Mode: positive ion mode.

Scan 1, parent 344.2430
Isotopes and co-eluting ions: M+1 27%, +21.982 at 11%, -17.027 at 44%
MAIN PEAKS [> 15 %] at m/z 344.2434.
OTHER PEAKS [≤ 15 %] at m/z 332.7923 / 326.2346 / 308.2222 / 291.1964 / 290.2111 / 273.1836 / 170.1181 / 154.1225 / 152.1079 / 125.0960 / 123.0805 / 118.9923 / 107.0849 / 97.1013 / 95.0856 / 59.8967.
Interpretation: Assigned ions: 308.2222 C18H30NO3+, 290.2111 C18H28NO2+, 125.0960 C8H13O+, 107.0849 C8H11+. The ion is C18H34NO5+. Eluted at 11.0 min. CE 30.

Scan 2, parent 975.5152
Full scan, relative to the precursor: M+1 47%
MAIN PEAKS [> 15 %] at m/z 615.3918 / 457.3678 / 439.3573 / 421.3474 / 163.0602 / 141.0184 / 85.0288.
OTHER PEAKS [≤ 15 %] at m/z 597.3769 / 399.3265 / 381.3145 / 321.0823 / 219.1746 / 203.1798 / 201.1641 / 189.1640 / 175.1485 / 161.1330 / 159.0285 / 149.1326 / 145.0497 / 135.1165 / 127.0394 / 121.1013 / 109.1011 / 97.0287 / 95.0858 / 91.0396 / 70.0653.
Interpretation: Main product ions: 457.3678 C30H49O3+, 439.3573 C30H47O2+, 421.3474 C30H45O+. Ion C48H79O20+, likely [M+H]+ of C48H78O20; structure open. Eluted at 10.9 min. CE 30.

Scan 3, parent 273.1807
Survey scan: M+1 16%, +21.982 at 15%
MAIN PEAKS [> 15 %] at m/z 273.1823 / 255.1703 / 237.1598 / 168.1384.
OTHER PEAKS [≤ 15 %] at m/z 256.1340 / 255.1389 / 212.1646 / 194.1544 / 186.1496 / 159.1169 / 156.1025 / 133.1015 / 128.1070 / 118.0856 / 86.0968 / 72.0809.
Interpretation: Assigned ions: 255.1703 C13H23N2O3+, 237.1598 C13H21N2O2+, 194.1544 C12H20NO+, 168.1384 C10H18NO+. The ion is C13H25N2O4+. Class: Fatty Acyls. Eluted at 10.9 min. CE 30.

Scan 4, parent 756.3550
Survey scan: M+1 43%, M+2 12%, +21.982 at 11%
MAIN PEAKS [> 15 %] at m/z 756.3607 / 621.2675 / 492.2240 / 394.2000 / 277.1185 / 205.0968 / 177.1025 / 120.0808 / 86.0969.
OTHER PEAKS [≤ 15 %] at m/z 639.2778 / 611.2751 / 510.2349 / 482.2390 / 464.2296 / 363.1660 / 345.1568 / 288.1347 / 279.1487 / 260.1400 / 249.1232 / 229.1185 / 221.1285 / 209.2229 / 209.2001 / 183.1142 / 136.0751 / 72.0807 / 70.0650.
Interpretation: Ion C36H50N7O11+, likely [M+H]+ of C36H49N7O11; structure open. Class: Carboxylic acids and derivatives. Eluted at 10.9 min. CE 30.

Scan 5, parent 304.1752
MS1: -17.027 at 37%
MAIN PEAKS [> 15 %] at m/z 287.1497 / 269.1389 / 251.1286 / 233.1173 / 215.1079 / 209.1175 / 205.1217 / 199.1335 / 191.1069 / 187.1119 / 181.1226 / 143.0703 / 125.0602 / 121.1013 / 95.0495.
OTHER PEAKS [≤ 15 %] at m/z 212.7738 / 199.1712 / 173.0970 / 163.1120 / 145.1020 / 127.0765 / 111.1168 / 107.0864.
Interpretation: Peaks explained: 269.1389 C14H21O5+, 251.1286 C14H19O4+, 205.1217 C13H17O2+, 143.0703 C7H11O3+. Ion C14H26NO6+, likely [M+NH4]+ of C14H22O6; structure open. Eluted at 10.9 min. CE 30.

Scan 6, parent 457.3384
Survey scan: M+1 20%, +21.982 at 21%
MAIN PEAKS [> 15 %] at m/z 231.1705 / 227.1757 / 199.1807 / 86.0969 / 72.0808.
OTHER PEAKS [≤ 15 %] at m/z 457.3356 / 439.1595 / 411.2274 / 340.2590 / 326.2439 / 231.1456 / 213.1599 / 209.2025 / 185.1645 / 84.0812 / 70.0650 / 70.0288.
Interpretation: Fragments: 340.2590 C18H34N3O3+, 231.1705 C11H23N2O3+, 227.1757 C12H23N2O2+, 199.1807 C11H23N2O+, 86.0969 C5H12N+, 72.0808 C4H10N+. Ion C23H45N4O5+, likely [M+H]+ of C23H44N4O5; structure open. Eluted at 11.0 min. CE 30.

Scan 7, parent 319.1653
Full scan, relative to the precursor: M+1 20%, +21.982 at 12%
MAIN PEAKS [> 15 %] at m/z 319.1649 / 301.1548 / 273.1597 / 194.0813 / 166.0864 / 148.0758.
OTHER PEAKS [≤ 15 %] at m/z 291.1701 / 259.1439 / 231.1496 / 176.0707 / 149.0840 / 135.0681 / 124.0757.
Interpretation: Peaks explained: 194.0813 C10H12NO3+, 166.0864 C9H12NO2+, 148.0758 C9H10NO+. Ion C17H23N2O4+, likely [M+H]+ of C17H22N2O4; structure open. Eluted at 11.0 min. CE 30.

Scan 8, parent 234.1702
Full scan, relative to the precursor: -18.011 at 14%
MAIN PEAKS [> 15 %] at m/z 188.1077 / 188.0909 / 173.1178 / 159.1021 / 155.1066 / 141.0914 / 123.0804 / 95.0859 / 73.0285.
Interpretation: Assigned ions: 173.1178 C9H17O3+, 141.0914 C8H13O2+, 95.0859 C7H11+. Ion C11H24NO4+, likely [M+NH4]+ of C11H20O4; structure open. Eluted at 11.0 min. CE 30.

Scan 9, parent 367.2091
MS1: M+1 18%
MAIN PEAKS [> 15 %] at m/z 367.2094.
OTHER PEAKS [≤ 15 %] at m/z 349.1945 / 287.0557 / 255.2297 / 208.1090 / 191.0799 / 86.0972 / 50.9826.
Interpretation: Unknown. Eluted at 10.9 min. CE 30.

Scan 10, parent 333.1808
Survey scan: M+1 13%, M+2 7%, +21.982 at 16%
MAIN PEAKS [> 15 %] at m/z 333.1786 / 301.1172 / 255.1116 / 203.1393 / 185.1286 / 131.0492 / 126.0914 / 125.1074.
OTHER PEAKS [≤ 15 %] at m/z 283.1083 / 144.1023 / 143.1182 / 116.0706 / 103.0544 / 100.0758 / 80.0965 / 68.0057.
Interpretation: Main product ions: 203.1393 C9H19N2O3+, 185.1286 C9H17N2O2+, 131.0492 C9H7O+, 126.0914 C7H12NO+. Ion C18H25N2O4+, likely [M+H]+ of C18H24N2O4; structure open. Class: Cinnamic acids and derivatives. Eluted at 10.9 min. CE 30.

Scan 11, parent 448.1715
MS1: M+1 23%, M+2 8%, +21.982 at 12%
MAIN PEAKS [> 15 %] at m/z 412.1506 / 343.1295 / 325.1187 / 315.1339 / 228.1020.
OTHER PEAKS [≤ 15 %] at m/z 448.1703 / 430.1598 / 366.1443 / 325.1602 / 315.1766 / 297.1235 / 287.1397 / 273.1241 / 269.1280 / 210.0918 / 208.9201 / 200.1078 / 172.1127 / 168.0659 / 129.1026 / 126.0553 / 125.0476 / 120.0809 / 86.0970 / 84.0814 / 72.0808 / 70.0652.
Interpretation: Peaks explained: 412.1506 C21H22N3O6+, 315.1339 C17H19N2O4+, 228.1020 C14H14NO2+. Formula only (level 4): C21H25N3O8, [M+H]+. Eluted at 10.9 min. CE 30.

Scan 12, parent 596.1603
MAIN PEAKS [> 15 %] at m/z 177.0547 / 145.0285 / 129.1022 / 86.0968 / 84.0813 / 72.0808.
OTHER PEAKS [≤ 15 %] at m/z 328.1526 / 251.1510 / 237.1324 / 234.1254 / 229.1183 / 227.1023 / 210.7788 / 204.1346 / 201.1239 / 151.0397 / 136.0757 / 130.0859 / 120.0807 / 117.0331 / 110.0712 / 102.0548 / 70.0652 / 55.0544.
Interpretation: Peaks explained: 177.0547 C10H9O3+, 151.0397 C8H7O3+, 145.0285 C9H5O2+. The ion is C26H30NO15+. Eluted at 11.0 min. CE 30.

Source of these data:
Mass spectrometer: Thermo Q Exactive Orbitrap
Study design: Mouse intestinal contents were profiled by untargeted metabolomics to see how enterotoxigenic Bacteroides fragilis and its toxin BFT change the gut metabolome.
Run type: pooled QC
This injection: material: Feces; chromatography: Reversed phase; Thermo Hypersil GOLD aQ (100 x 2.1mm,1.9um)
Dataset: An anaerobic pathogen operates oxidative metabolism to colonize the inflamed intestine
